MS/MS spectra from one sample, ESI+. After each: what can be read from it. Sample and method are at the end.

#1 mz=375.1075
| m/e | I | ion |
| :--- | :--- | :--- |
| 67.055 | 284 | C5H7+ |
| 73.029 | 216 |  |
| 81.070 | 208 |  |
| 109.101 | 360 | C8H13+ |
| 121.101 | 212 |  |
| 156.077 | 654 |  |
| 199.133 | 1224 |  |
| 219.175 | 908 |  |
| 299.054 | 388 |  |
| 327.049 | 415 | C17H11O7+ |
| 329.065 | 210 |  |
| 345.060 | 6514 | C17H13O8+ |
| 346.064 | 702 |  |
| 360.084 | 2195 | C18H16O8+• |
| 361.087 | 288 |  |
| 375.108 | 10000 | C19H19O8+ (precursor) |
Result: Likely formula C19H18O8 ([M+H]+, ion C19H19O8+). Retention 4.1 min.

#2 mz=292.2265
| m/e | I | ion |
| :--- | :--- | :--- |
| 71.086 | 187 | C5H11+ |
| 143.107 | 4641 | C8H15O2+ |
| 246.222 | 177 |  |
| 274.216 | 1971 | C18H28NO+ |
| 275.221 | 146 |  |
| 292.227 | 10000 | C18H30NO2+ (precursor) |
Result: Composition C18H30NO2+; not identified further. Retention 4.2 min.

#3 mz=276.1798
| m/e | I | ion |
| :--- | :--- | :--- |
| 57.034 | 792 | C3H5O+ |
| 69.070 | 441 | C5H9+ |
| 79.054 | 576 | C6H7+ |
| 81.070 | 4360 | C6H9+ |
| 83.049 | 420 | C5H7O+ |
| 93.070 | 1229 | C7H9+ |
| 95.085 | 1247 | C7H11+ |
| 97.065 | 676 | C6H9O+ |
| 121.101 | 3210 | C9H13+ |
| 139.112 | 10000 | C9H15O+ |
| 199.133 | 2493 | C11H19O3+ |
| 215.101 | 410 |  |
| 224.106 | 500 |  |
| 233.112 | 521 |  |
| 234.952 | 9268 |  |
| 235.951 | 956 |  |
| 252.962 | 665 |  |
| 257.967 | 1582 |  |
Result: Likely formula C13H22O5 ([M+NH4]+, ion C13H26NO5+). Retention 4.2 min.

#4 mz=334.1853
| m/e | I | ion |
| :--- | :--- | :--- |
| 67.055 | 482 | C5H7+ |
| 81.070 | 360 |  |
| 83.049 | 2321 | C5H7O+ |
| 93.070 | 511 | C7H9+ |
| 95.085 | 399 |  |
| 107.085 | 301 |  |
| 109.101 | 800 | C8H13+ |
| 135.117 | 323 |  |
| 137.096 | 10000 | C9H13O+ |
| 138.099 | 486 |  |
| 197.117 | 1062 | C11H17O3+ |
| 227.201 | 326 |  |
| 293.136 | 431 |  |
Result: Likely formula C15H24O7 ([M+NH4]+, ion C15H28NO7+). Retention 4.3 min.
Structure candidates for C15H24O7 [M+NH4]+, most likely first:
- (3,4-diacetyloxy-6-propan-2-yloxan-2-yl)methyl acetate, CC(=O)OCC1OC(C(C)C)CC(OC(C)=O)C1OC(C)=O (0.12)
- CC(=O)OC1OC(C(C)C)C(C)C(OC(C)=O)C1OC(C)=O (0.10)
- CC(=O)OC1C(C)OC(C(C)C)C(OC(C)=O)C1OC(C)=O (0.07)
- [(3R,4S,5S,6S)-4,5-diacetyloxy-6-butyloxan-3-yl] acetate, CCCCC1OCC(OC(C)=O)C(OC(C)=O)C1OC(C)=O (0.05)
- other (0.66)

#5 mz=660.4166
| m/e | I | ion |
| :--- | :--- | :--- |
| 73.029 | 753 | C3H5O2+ |
| 80.055 | 386 |  |
| 87.044 | 983 | C4H7O2+ |
| 89.060 | 4963 | C4H9O2+ |
| 102.068 | 410 |  |
| 121.101 | 548 | C9H13+ |
| 133.086 | 2664 |  |
| 139.112 | 413 | C9H15O+ |
| 177.112 | 893 | C8H17O4+ |
| 229.143 | 10000 | C12H21O4+ |
| 230.147 | 553 |  |
| 273.169 | 1509 | C14H25O5+ |
| 317.196 | 916 | C16H29O6+ |
Result: Likely formula C30H58O14 ([M+NH4]+, ion C30H62NO14+). Retention 4.4 min.
Structure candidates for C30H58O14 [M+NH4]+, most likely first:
- O=C(CCCCCCCCC(=O)OCCOCCOCCOCCOCCO)OCCOCCOCCOCCOCCO (in silico) (0.11)
- O=C(O)CCCCCCCCC(=O)OCCOCCOCCOCCOCCOCCOCCOCCOCCOCCO (in silico) (0.05)
- other (0.84)

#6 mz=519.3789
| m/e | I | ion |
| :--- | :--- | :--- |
| 73.029 | 679 | C3H5O2+ |
| 81.070 | 635 | C6H9+ |
| 84.081 | 3855 | C5H10N+ |
| 87.044 | 1273 | C4H7O2+ |
| 89.060 | 3398 |  |
| 95.085 | 483 | C7H11+ |
| 128.071 | 1797 | C6H10NO2+ |
| 129.102 | 3538 | C6H13N2O+ |
| 130.086 | 3232 | C6H12NO2+ |
| 133.086 | 1678 |  |
| 145.101 | 1927 | C11H13+ |
| 147.113 | 2202 | C6H15N2O2+ |
| 149.132 | 740 | C11H17+ |
| 177.112 | 536 |  |
| 199.149 | 475 | C15H19+ |
| 309.257 | 1722 | C23H33+ |
| 355.265 | 506 |  |
| 519.380 | 10000 | C30H51N2O5+ (precursor) |
Result: Likely formula C30H50N2O5 ([M+H]+, ion C30H51N2O5+). Retention 4.4 min.
Structure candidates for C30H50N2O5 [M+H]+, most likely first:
- CC(CCC(=O)NC(CCCCN)C(=O)O)C1CCC2C3CCC4CC(O)CCC4(C)C3CC(=O)C12C (in silico) (0.07)
- CC(=CCC(=O)NC(CCCCN)C(=O)O)C1CCC2C3C(O)CC4CC(O)CCC4(C)C3CCC12C (in silico) (0.04)
- CC(CCC(=O)NC(CCCCN)C(=O)O)C12CCC3C4C(O)CC5CC(O)CCC5(C)C4CCC31C2 (0.03)
- other (0.86)

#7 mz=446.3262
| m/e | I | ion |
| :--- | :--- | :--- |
| 72.081 | 444 | C4H10N+ |
| 89.060 | 529 |  |
| 128.071 | 1512 | C6H10NO2+ |
| 161.132 | 426 | C12H17+ |
| 175.112 | 611 | C12H15O+ |
| 193.049 | 812 | C10H9O4+ |
| 235.133 | 1509 | C14H19O3+ |
| 237.076 | 1362 |  |
| 271.205 | 473 | C19H27O+ |
| 377.094 | 3357 |  |
| 378.098 | 431 |  |
| 383.120 | 1171 |  |
| 385.093 | 515 |  |
| 395.106 | 464 |  |
| 400.109 | 543 |  |
| 401.130 | 1759 |  |
| 428.316 | 10000 | C27H42NO3+ |
| 429.320 | 1584 |  |
Result: Composition C27H44NO4+; not identified further. Retention 4.4 min.

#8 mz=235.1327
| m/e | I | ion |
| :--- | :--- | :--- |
| 67.055 | 1647 | C5H7+ |
| 91.054 | 4146 | C7H7+ |
| 98.975 | 2273 |  |
| 105.070 | 5176 | C8H9+ |
| 116.986 | 4299 |  |
| 117.070 | 3872 | C9H9+ |
| 119.085 | 3035 | C9H11+ |
| 121.065 | 1667 | C8H9O+ |
| 129.070 | 3398 | C10H9+ |
| 131.086 | 5381 | C10H11+ |
| 133.101 | 6636 |  |
| 134.996 | 3225 |  |
| 142.078 | 5269 | C11H10+• |
| 147.080 | 2703 | C10H11O+ |
| 157.101 | 2556 | C12H13+ |
| 175.112 | 10000 | C12H15O+ |
| 212.964 | 3923 |  |
| 235.133 | 7905 | C14H19O3+ (precursor) |
Result: Composition C14H19O3+; not identified further. Retention 4.5 min.

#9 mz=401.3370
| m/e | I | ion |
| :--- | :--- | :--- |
| 55.055 | 382 | C4H7+ |
| 67.055 | 436 | C5H7+ |
| 69.070 | 402 | C5H9+ |
| 72.081 | 4919 | C4H10N+ |
| 73.065 | 559 | C4H9O+ |
| 81.070 | 803 | C6H9+ |
| 93.070 | 403 | C7H9+ |
| 95.085 | 1119 | C7H11+ |
| 98.060 | 419 | C5H8NO+ |
| 109.101 | 717 | C8H13+ |
| 267.231 | 434 | C17H31O2+ |
| 319.225 | 487 |  |
| 348.290 | 1049 | C22H38NO2+ |
| 365.317 | 956 | C22H41N2O2+ |
| 366.300 | 2041 | C22H40NO3+ |
| 383.327 | 1954 | C22H43N2O3+ |
| 384.310 | 655 | C22H42NO4+ |
| 401.337 | 10000 | C22H45N2O4+ (precursor) |
Result: Likely formula C22H44N2O4 ([M+H]+, ion C22H45N2O4+). Retention 4.5 min.

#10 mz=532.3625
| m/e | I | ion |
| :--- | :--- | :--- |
| 88.039 | 5815 | C3H6NO2+ |
| 98.096 | 2815 | C6H12N+ |
| 116.107 | 2954 | C6H14NO+ |
| 144.102 | 10000 | C7H14NO2+ |
| 532.363 | 415 | C31H50NO6+ (precursor) |
Result: Precursor ion composition C31H50NO6+; no structure assigned. Retention 4.6 min.

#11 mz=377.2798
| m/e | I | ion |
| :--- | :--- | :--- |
| 67.055 | 1334 | C5H7+ |
| 72.081 | 6606 | C4H10N+ |
| 79.054 | 1309 | C6H7+ |
| 81.070 | 1462 | C6H9+ |
| 93.070 | 1973 | C7H9+ |
| 95.085 | 1208 | C7H11+ |
| 107.085 | 1578 | C8H11+ |
| 109.101 | 1118 | C8H13+ |
| 121.101 | 2734 | C9H13+ |
| 147.080 | 1284 | C10H11O+ |
| 225.164 | 1085 |  |
| 243.174 | 1588 | C17H23O+ |
| 253.158 | 1105 |  |
| 271.169 | 1420 |  |
| 335.189 | 1146 |  |
| 342.242 | 3848 | C22H32NO2+ |
| 359.269 | 10000 | C22H35N2O2+ |
| 377.279 | 3069 | C22H37N2O3+ (precursor) |
Result: Likely formula C22H36N2O3 ([M+H]+, ion C22H37N2O3+). Retention 4.6 min.

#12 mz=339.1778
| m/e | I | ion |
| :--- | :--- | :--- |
| 67.054 | 268 | C5H7+ |
| 73.065 | 251 | C4H9O+ |
| 81.070 | 273 | C6H9+ |
| 87.044 | 259 | C4H7O2+ |
| 93.070 | 4414 | C7H9+ |
| 95.085 | 318 | C7H11+ |
| 107.085 | 213 | C8H11+ |
| 109.101 | 804 | C8H13+ |
| 115.075 | 470 | C6H11O2+ |
| 133.101 | 440 |  |
| 139.112 | 315 | C9H15O+ |
| 151.112 | 1147 | C10H15O+ |
| 211.133 | 282 | C12H19O3+ |
| 219.136 | 1426 | C12H20NaO2+ |
| 233.114 | 215 | C12H18NaO3+ |
| 279.156 | 4529 | C14H24NaO4+ |
| 280.160 | 255 |  |
| 339.178 | 10000 | C16H28NaO6+ (precursor) |
Result: Likely formula C16H28O6 ([M+Na]+, ion C16H28NaO6+). Retention 4.6 min.

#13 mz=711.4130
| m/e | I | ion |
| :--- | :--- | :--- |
| 67.054 | 148 | C5H7+ |
| 73.029 | 435 | C3H5O2+ |
| 73.065 | 127 | C4H9O+ |
| 80.054 | 145 |  |
| 87.044 | 807 | C4H7O2+ |
| 89.060 | 2195 | C4H9O2+ |
| 91.054 | 145 | C7H7+ |
| 93.070 | 168 | C7H9+ |
| 95.085 | 157 | C7H11+ |
| 113.060 | 131 | C6H9O2+ |
| 121.101 | 129 | C9H13+ |
| 124.081 | 129 |  |
| 133.086 | 1373 |  |
| 159.117 | 126 | C12H15+ |
| 171.139 | 374 |  |
| 177.112 | 221 | C8H17O4+ |
| 311.363 | 132 |  |
| 711.414 | 10000 | C32H64NaO15+ (precursor) |
Result: Likely formula C32H64O15 ([M+Na]+, ion C32H64NaO15+). This ion alone may not settle the call. Retention 4.6 min.

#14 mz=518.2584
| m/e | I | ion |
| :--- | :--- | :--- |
| 67.055 | 2090 | C5H7+ |
| 79.054 | 1836 | C6H7+ |
| 81.070 | 2878 | C6H9+ |
| 87.044 | 3647 | C4H7O2+ |
| 89.060 | 8726 | C4H9O2+ |
| 93.070 | 2181 | C7H9+ |
| 95.049 | 5420 | C6H7O+ |
| 95.086 | 1976 | C7H11+ |
| 117.070 | 7520 | C9H9+ |
| 131.085 | 2299 | C10H11+ |
| 133.086 | 3955 |  |
| 142.938 | 9087 |  |
| 143.085 | 6895 | C11H11+ |
| 159.117 | 2466 | C12H15+ |
| 183.117 | 2456 | C14H15+ |
| 201.127 | 10000 | C14H17O+ |
| 261.148 | 3071 | C16H21O3+ |
| 321.169 | 2991 | C18H25O5+ |
Result: Likely formula C24H36O11 ([M+NH4]+, ion C24H40NO11+). Retention 4.7 min.

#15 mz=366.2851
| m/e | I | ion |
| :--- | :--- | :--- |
| 57.034 | 10000 | C3H5O+ |
| 59.050 | 3096 | C3H7O+ |
| 79.054 | 1593 | C6H7+ |
| 81.070 | 1223 | C6H9+ |
| 93.070 | 1508 | C7H9+ |
| 99.080 | 1768 | C6H11O+ |
| 115.076 | 1437 | C6H11O2+ |
| 117.091 | 723 | C6H13O2+ |
| 121.065 | 2491 | C8H9O+ |
| 147.116 | 718 | C11H15+ |
| 157.122 | 4436 | C9H17O2+ |
| 165.127 | 1503 | C11H17O+ |
| 225.149 | 688 |  |
| 225.185 | 1301 |  |
| 247.130 | 986 |  |
| 307.114 | 3547 |  |
| 307.151 | 4282 |  |
| 349.258 | 751 | C18H37O6+ |
Result: Likely formula C18H36O6 ([M+NH4]+, ion C18H40NO6+). Retention 4.8 min.
Structure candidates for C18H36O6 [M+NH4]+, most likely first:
- 1,5,9,13,17,21-hexaoxacyclotetracosane, C1COCCCOCCCOCCCOCCCOCCCOC1 (0.08)
- CC1COC(C)COC(C)COC(C)COC(C)COC(C)CO1 (0.06)
- C=CCOCC(C)OCC(C)OCC(C)OCC(C)OCC(C)O (0.04)
- other (0.82)

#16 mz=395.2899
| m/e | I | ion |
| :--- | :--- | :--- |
| 67.055 | 1011 | C5H7+ |
| 70.065 | 10000 | C4H8N+ |
| 81.070 | 959 | C6H9+ |
| 87.092 | 4929 | C4H11N2+ |
| 88.076 | 1530 | C4H10NO+ |
| 109.101 | 502 | C8H13+ |
| 147.080 | 857 | C10H11O+ |
| 151.075 | 515 | C9H11O2+ |
| 163.075 | 669 | C10H11O2+ |
| 175.075 | 618 | C11H11O2+ |
| 245.190 | 981 | C17H25O+ |
| 273.184 | 648 |  |
| 330.242 | 2084 | C21H32NO2+ |
| 359.269 | 3696 | C22H35N2O2+ |
| 360.257 | 597 |  |
| 377.280 | 4822 | C22H37N2O3+ |
| 378.283 | 627 |  |
| 395.289 | 1781 | C22H39N2O4+ (precursor) |
Result: Likely formula C22H38N2O4 ([M+H]+, ion C22H39N2O4+). Retention 4.8 min.

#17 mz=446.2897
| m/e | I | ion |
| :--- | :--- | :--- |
| 76.039 | 1113 | C2H6NO2+ |
| 93.070 | 888 | C7H9+ |
| 121.101 | 1329 | C9H13+ |
| 145.101 | 2125 | C11H13+ |
| 147.117 | 5879 | C11H15+ |
| 161.132 | 911 | C12H17+ |
| 165.127 | 833 | C11H17O+ |
| 199.148 | 1011 | C15H19+ |
| 211.148 | 774 | C16H19+ |
| 213.164 | 703 | C16H21+ |
| 307.241 | 1448 | C23H31+ |
| 325.252 | 10000 | C23H33O+ |
| 326.256 | 1107 |  |
| 335.236 | 1755 | C24H31O+ |
| 353.247 | 2705 | C24H33O2+ |
| 371.258 | 5337 | C24H35O3+ |
| 372.261 | 710 |  |
| 446.291 | 5293 | C26H40NO5+ (precursor) |
Result: Likely formula C26H39NO5 ([M+H]+, ion C26H40NO5+). Retention 4.8 min.

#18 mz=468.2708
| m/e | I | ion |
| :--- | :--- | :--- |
| 79.054 | 303 |  |
| 81.070 | 664 | C6H9+ |
| 87.044 | 373 |  |
| 89.060 | 1379 |  |
| 93.070 | 346 |  |
| 95.085 | 568 | C7H11+ |
| 99.044 | 476 | C5H7O2+ |
| 107.085 | 531 | C8H11+ |
| 109.101 | 526 | C8H13+ |
| 133.086 | 867 |  |
| 133.101 | 519 |  |
| 145.101 | 404 | C11H13+ |
| 147.117 | 381 |  |
| 169.122 | 10000 | C10H17O2+ |
| 213.148 | 1376 | C12H21O3+ |
| 289.141 | 346 |  |
| 349.163 | 358 |  |
| 468.272 | 6343 | C26H39NNaO5+ (precursor) |
Result: Composition C26H39NNaO5+; not identified further. This ion alone may not settle the call. Retention 4.8 min.

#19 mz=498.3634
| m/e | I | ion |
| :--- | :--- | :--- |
| 59.050 | 352 |  |
| 81.070 | 784 | C6H9+ |
| 83.086 | 412 | C6H11+ |
| 87.044 | 378 |  |
| 89.060 | 1104 | C4H9O2+ |
| 93.070 | 391 |  |
| 95.085 | 618 | C7H11+ |
| 107.086 | 373 |  |
| 121.101 | 646 | C9H13+ |
| 133.086 | 737 |  |
| 163.148 | 688 | C12H19+ |
| 171.138 | 374 |  |
| 181.158 | 432 | C12H21O+ |
| 225.185 | 10000 | C14H25O2+ |
| 226.189 | 671 |  |
| 243.158 | 341 |  |
| 243.195 | 2111 | C14H27O3+ |
| 498.358 | 344 | C24H52NO9+ (precursor) |
Result: Likely formula C24H48O9 ([M+NH4]+, ion C24H52NO9+). Retention 4.9 min.

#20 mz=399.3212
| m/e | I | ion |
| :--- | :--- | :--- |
| 58.066 | 2341 | C3H8N+ |
| 67.055 | 1422 | C5H7+ |
| 70.065 | 10000 | C4H8N+ |
| 73.029 | 762 | C3H5O2+ |
| 81.070 | 1897 | C6H9+ |
| 87.092 | 760 | C4H11N2+ |
| 88.076 | 756 | C4H10NO+ |
| 89.060 | 1513 |  |
| 95.085 | 2186 | C7H11+ |
| 109.101 | 1223 | C8H13+ |
| 121.101 | 783 | C9H13+ |
| 135.117 | 843 | C10H15+ |
| 171.138 | 840 | C10H19O2+ |
| 316.263 | 1386 | C21H34NO+ |
| 334.274 | 1597 | C21H36NO2+ |
| 363.301 | 7531 | C22H39N2O2+ |
| 364.301 | 755 |  |
| 381.311 | 2970 | C22H41N2O3+ |
Result: Likely formula C22H42N2O4 ([M+H]+, ion C22H43N2O4+). Retention 4.9 min.

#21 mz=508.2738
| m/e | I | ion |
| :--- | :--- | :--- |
| 67.055 | 3650 | C5H7+ |
| 79.054 | 3359 | C6H7+ |
| 81.070 | 5264 | C6H9+ |
| 89.060 | 8413 | C4H9O2+ |
| 93.070 | 3789 | C7H9+ |
| 95.085 | 2722 | C7H11+ |
| 107.086 | 3347 | C8H11+ |
| 109.065 | 3928 | C7H9O+ |
| 111.080 | 2328 | C7H11O+ |
| 117.070 | 2742 | C9H9+ |
| 119.085 | 2612 | C9H11+ |
| 121.101 | 2742 | C9H13+ |
| 131.085 | 4487 | C10H11+ |
| 133.086 | 4812 |  |
| 145.101 | 3020 | C11H13+ |
| 173.132 | 10000 | C13H17+ |
| 191.143 | 2817 | C13H19O+ |
| 311.182 | 2145 |  |
Result: Likely formula C23H38O11 ([M+NH4]+, ion C23H42NO11+). Class: Carboxylic acids and derivatives. Retention 4.9 min.

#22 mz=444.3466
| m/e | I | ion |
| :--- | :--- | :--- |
| 72.081 | 2382 | C4H10N+ |
| 79.054 | 240 | C6H7+ |
| 81.070 | 452 | C6H9+ |
| 86.097 | 585 | C5H12N+ |
| 89.060 | 364 |  |
| 93.070 | 385 | C7H9+ |
| 95.086 | 363 | C7H11+ |
| 107.085 | 202 | C8H11+ |
| 119.085 | 211 | C9H11+ |
| 121.101 | 575 | C9H13+ |
| 133.086 | 228 |  |
| 145.101 | 318 | C11H13+ |
| 161.133 | 258 | C12H17+ |
| 162.136 | 257 |  |
| 345.104 | 257 |  |
| 373.098 | 630 |  |
| 375.117 | 354 |  |
| 444.348 | 10000 | C28H46NO3+ (precursor) |
Result: Composition C28H46NO3+; not identified further. Retention 4.9 min.

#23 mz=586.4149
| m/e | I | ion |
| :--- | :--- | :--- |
| 59.050 | 624 | C3H7O+ |
| 81.070 | 388 |  |
| 87.044 | 418 | C4H7O2+ |
| 89.060 | 2123 | C4H9O2+ |
| 95.086 | 351 |  |
| 133.086 | 1144 |  |
| 163.148 | 396 |  |
| 177.112 | 346 |  |
| 225.185 | 10000 | C14H25O2+ |
| 226.189 | 697 |  |
| 243.195 | 1207 | C14H27O3+ |
Result: Likely formula C28H56O11 ([M+NH4]+, ion C28H60NO11+). Retention 4.9 min.

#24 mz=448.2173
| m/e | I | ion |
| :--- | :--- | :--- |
| 81.070 | 668 | C6H9+ |
| 90.055 | 811 |  |
| 91.054 | 2522 | C7H7+ |
| 93.070 | 815 | C7H9+ |
| 105.070 | 1378 | C8H9+ |
| 119.085 | 2925 | C9H11+ |
| 121.101 | 798 | C9H13+ |
| 131.085 | 1119 | C10H11+ |
| 133.101 | 10000 |  |
| 145.101 | 696 | C11H13+ |
| 149.132 | 685 | C11H17+ |
| 165.091 | 712 | C10H13O2+ |
| 173.132 | 2825 | C13H17+ |
| 191.143 | 2832 | C13H19O+ |
| 225.112 | 839 | C12H17O4+ |
| 251.164 | 1223 | C15H23O3+ |
| 285.132 | 844 | C14H21O6+ |
| 311.185 | 723 | C17H27O5+ |
Result: Ion formula probably C20H34NO10+. Retention 4.9 min.

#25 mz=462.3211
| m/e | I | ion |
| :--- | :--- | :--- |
| 60.045 | 2057 | C2H6NO+ |
| 81.070 | 374 |  |
| 88.039 | 10000 | C3H6NO2+ |
| 90.055 | 742 | C3H8NO2+ |
| 95.086 | 385 |  |
| 107.086 | 432 | C8H11+ |
| 133.101 | 467 |  |
| 145.101 | 1901 | C11H13+ |
| 147.117 | 427 | C11H15+ |
| 149.133 | 695 | C11H17+ |
| 201.164 | 391 |  |
| 215.179 | 393 |  |
| 309.257 | 3765 | C23H33+ |
| 337.252 | 836 | C24H33O+ |
| 355.263 | 1713 | C24H35O2+ |
| 373.274 | 554 | C24H37O3+ |
| 444.311 | 501 | C27H42NO4+ |
| 462.321 | 1951 | C27H44NO5+ (precursor) |
Result: Composition C27H44NO5+; not identified further. Class: Steroids and steroid derivatives. Retention 4.9 min.

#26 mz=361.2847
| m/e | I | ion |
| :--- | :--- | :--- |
| 67.055 | 2627 | C5H7+ |
| 72.081 | 7881 | C4H10N+ |
| 81.070 | 3550 | C6H9+ |
| 93.070 | 1511 | C7H9+ |
| 95.086 | 1952 | C7H11+ |
| 107.085 | 1333 | C8H11+ |
| 109.101 | 1653 | C8H13+ |
| 121.101 | 1599 | C9H13+ |
| 147.080 | 1813 | C10H11O+ |
| 163.075 | 1392 | C10H11O2+ |
| 165.128 | 1722 | C11H17O+ |
| 175.075 | 1658 | C11H11O2+ |
| 207.054 | 1461 |  |
| 227.179 | 1230 | C17H23+ |
| 245.189 | 2205 | C17H25O+ |
| 273.184 | 1873 | C18H25O2+ |
| 344.258 | 6270 | C22H34NO2+ |
| 361.284 | 10000 | C22H37N2O2+ (precursor) |
Result: Composition C22H37N2O2+; not identified further. Retention 5.0 min.

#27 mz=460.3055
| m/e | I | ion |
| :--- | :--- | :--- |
| 89.060 | 1646 |  |
| 90.055 | 3323 | C3H8NO2+ |
| 119.085 | 2374 | C9H11+ |
| 133.101 | 1296 |  |
| 145.101 | 4663 | C11H13+ |
| 147.117 | 6235 | C11H15+ |
| 159.117 | 1493 | C12H15+ |
| 161.132 | 1714 | C12H17+ |
| 185.132 | 1532 | C14H17+ |
| 203.143 | 3145 | C14H19O+ |
| 307.241 | 1611 | C23H31+ |
| 325.252 | 10000 | C23H33O+ |
| 326.255 | 1348 |  |
| 335.236 | 1613 | C24H31O+ |
| 353.247 | 2576 | C24H33O2+ |
| 371.258 | 4458 | C24H35O3+ |
| 442.294 | 1129 | C27H40NO4+ |
| 460.304 | 5581 | C27H42NO5+ (precursor) |
Result: Composition C27H42NO5+; not identified further. Retention 5.0 min.

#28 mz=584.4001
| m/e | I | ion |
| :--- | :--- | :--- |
| 67.055 | 317 |  |
| 73.029 | 305 |  |
| 81.070 | 724 | C6H9+ |
| 87.044 | 703 | C4H7O2+ |
| 89.060 | 2546 | C4H9O2+ |
| 95.085 | 768 | C7H11+ |
| 121.101 | 411 | C9H13+ |
| 133.086 | 1230 |  |
| 142.939 | 369 |  |
| 177.112 | 336 |  |
| 241.180 | 10000 | C14H25O3+ |
| 242.183 | 553 |  |
Result: Likely formula C28H54O11 ([M+NH4]+, ion C28H58NO11+). Retention 5.0 min.

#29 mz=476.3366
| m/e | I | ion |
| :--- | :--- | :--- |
| 56.050 | 1733 | C3H6N+ |
| 74.060 | 3022 | C3H8NO+ |
| 102.055 | 10000 | C4H8NO2+ |
| 476.337 | 644 | C28H46NO5+ (precursor) |
Result: Ion formula probably C28H46NO5+. Retention 5.1 min.

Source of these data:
Organism: Homo sapiens
MS platform: Q Exactive
Study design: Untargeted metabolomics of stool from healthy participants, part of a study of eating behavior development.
Clinical group: healthy
Material: stool
Extract: ethanol-water (9:1)
Method: C18 RP-UHPLC, Q Exactive, positive mode
Study: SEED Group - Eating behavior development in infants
Tags: Metabolomics
